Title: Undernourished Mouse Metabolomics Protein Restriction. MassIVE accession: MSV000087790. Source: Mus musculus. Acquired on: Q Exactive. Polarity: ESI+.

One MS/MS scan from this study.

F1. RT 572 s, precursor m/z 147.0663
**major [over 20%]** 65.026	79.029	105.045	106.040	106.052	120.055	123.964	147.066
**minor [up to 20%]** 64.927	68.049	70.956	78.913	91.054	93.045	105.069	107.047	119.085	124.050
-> The ion is C7H7N4+. (p = 0.99).
Annotated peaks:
- m/z 147.066 C7H7N4+ precursor
- m/z 120.055 C6H6N3+ (HCN lost)
- m/z 106.052 C6H6N2+•
- m/z 106.040 C5H4N3+ (C2H3N lost)
- m/z 105.045 C6H5N2+ (CH2N2 lost)
- m/z 93.045 C5H5N2+ (C2H2N2 lost)
- m/z 79.029 C4H3N2+ (C3H4N2 lost)
- m/z 65.026 C4H3N+•
